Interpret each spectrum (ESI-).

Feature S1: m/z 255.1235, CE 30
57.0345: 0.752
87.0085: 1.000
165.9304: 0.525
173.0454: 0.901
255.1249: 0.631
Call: Composition C13H19O5-; not identified further. (p = 0.91). Retention time: 341 s.

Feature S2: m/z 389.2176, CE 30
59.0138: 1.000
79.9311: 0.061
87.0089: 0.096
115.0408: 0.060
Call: Composition C19H33O8-; not identified further. (p = 0.96). Retention time: 342 s.

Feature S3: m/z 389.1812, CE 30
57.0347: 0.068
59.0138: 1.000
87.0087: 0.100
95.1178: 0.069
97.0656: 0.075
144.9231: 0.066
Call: Composition C18H29O9-; not identified further. (p = 0.99). Retention time: 340 s.

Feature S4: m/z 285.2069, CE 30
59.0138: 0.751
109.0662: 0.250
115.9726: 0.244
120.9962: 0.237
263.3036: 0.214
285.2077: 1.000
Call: Composition C16H29O4-; not identified further. (p = 0.97). Retention time: 336 s.

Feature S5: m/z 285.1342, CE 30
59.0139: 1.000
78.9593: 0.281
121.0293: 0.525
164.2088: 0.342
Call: Composition C14H21O6-; not identified further. (p = 0.93). Retention time: 337 s.

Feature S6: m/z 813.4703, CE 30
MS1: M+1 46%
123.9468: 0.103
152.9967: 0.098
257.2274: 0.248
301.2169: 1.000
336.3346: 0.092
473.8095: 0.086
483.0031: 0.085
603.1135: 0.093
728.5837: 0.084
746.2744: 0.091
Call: [M-H]- of PG 20:5_20:5, C46H71O10P (rule-based lipid annotation). Retention time: 340 s.

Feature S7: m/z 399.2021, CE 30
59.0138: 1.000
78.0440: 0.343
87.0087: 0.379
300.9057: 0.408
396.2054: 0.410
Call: Composition C20H31O8-; not identified further. (p = 0.90). Retention time: 336 s.

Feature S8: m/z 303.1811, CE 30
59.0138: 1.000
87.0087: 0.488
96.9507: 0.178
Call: Composition C15H27O6-; not identified further. (p = 0.95). Retention time: 335 s.

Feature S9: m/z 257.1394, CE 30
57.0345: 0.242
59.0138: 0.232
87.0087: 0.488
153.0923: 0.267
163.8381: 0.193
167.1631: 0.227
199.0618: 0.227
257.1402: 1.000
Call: Composition C13H21O5-; not identified further. (p = 0.99). Retention time: 339 s.

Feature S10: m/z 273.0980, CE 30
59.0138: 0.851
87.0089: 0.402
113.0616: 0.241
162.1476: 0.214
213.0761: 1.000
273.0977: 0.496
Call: Composition C12H17O7-; not identified further. (p = 0.99). Retention time: 339 s.

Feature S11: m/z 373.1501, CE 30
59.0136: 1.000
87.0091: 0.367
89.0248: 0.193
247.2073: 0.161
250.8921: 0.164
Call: Composition C17H25O9-; not identified further. (p = 0.90). Retention time: 336 s.

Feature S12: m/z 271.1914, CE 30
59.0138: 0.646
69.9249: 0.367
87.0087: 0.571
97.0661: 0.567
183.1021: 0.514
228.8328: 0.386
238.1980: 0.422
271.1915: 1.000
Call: Composition C15H27O4-; not identified further. (p = 0.99). Retention time: 341 s.

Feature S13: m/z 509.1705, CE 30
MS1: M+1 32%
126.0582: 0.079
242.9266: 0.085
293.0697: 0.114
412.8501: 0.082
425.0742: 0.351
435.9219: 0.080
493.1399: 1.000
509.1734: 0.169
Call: Not annotated. Retention time: 339 s.

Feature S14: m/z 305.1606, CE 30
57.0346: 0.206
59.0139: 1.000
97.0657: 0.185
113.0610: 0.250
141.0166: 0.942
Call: Composition C14H25O7-; not identified further. Another ion of the same compound would help confirm this. (p = 0.98). Retention time: 339 s.

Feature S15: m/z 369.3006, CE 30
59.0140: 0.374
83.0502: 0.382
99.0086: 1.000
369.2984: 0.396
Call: Likely formula C22H42O4 ([M-H]-, ion C22H41O4-). (p = 0.98). Retention time: 337 s.
Ranked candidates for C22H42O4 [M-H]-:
  4-octadecoxy-4-oxobutanoic acid, CCCCCCCCCCCCCCCCCCOC(=O)CCC(=O)O, p=0.12
  4-(16-methylheptadecoxy)-4-oxobutanoic acid, CC(C)CCCCCCCCCCCCCCCOC(=O)CCC(=O)O, p=0.04
  Di(2-ethylhexyl) adipate, CCCCC(CC)COC(=O)CCCCC(=O)OCC(CC)CCCC, p=0.03
  none of these, p=0.81

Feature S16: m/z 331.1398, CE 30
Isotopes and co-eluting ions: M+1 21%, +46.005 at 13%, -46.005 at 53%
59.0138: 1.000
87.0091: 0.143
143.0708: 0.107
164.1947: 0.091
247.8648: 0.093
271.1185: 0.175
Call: Composition C15H23O8-; not identified further. (p = 0.99). Retention time: 337 s.

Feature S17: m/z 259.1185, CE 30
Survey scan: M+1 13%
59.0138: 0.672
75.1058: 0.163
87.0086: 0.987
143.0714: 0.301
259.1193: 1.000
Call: Composition C12H19O6-; not identified further. (p = 0.99). Retention time: 340 s.

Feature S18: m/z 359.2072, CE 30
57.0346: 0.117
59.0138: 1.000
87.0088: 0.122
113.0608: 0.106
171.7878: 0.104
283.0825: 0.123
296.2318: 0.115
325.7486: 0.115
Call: Composition C18H31O7-; not identified further. (p = 0.96). Retention time: 342 s.

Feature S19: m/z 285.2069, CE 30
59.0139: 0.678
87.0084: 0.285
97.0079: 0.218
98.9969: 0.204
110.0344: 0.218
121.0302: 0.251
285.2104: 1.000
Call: Composition C16H29O4-; not identified further. (p = 1.00). Retention time: 341 s.

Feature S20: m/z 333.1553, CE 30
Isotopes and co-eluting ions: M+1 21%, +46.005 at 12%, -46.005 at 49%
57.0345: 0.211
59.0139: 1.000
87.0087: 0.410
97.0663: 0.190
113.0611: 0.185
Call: Composition C15H25O8-; not identified further. (p = 0.98). Retention time: 337 s.

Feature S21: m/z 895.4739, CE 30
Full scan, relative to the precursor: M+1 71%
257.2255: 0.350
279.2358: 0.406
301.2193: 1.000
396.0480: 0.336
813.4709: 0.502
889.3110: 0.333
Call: Unknown. Retention time: 338 s.

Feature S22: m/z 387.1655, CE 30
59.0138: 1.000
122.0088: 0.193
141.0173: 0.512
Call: Composition C18H27O9-; not identified further. (p = 0.91). Retention time: 342 s.

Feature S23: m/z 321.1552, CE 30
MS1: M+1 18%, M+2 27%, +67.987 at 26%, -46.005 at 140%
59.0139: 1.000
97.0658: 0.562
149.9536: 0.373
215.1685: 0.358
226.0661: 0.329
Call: Composition C14H25O8-; not identified further. (p = 0.90). Retention time: 339 s.

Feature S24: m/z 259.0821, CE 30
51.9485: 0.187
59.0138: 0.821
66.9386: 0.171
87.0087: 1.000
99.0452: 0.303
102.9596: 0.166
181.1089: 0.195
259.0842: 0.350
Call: Composition C11H15O7-; not identified further. (p = 0.99). Retention time: 335 s.

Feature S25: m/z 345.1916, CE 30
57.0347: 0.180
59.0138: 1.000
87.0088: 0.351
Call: Composition C17H29O7-; not identified further. (p = 0.98). Retention time: 339 s.

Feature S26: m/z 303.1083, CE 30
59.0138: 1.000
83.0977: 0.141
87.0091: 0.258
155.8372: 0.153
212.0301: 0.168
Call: Composition C13H19O8-; not identified further. (p = 0.94). Retention time: 336 s.

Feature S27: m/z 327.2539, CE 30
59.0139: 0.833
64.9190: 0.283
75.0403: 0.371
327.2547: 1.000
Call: Composition C19H35O4-; not identified further. (p = 0.93). Retention time: 335 s.

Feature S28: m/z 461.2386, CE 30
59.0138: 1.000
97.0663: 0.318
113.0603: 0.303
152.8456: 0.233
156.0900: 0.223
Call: Composition C22H37O10-; not identified further. (p = 1.00). Retention time: 342 s.

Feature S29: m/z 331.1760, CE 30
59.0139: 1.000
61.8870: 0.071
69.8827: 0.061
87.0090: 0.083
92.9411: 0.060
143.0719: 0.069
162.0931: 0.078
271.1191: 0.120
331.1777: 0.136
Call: Composition C16H27O7-; not identified further. (p = 0.98). Retention time: 335 s.

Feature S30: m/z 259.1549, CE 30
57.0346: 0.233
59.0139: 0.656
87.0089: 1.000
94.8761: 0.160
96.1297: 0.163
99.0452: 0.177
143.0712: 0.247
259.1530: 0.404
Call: Composition C13H23O5-; not identified further. (p = 1.00). Retention time: 339 s.

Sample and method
Organism: Caenorhabditis elegans
Instrument: Thermo Orbitrap ID-X Tribrid
This injection: method: negative mode lipidomics, C18; time: day 1 adult; material: whole worms (day 1 adults); medium: NGM plates with OP50, 51 mM NaCl; genotype: osm-8(dr170) mutant; sample source: C.Elegans tissue
Project: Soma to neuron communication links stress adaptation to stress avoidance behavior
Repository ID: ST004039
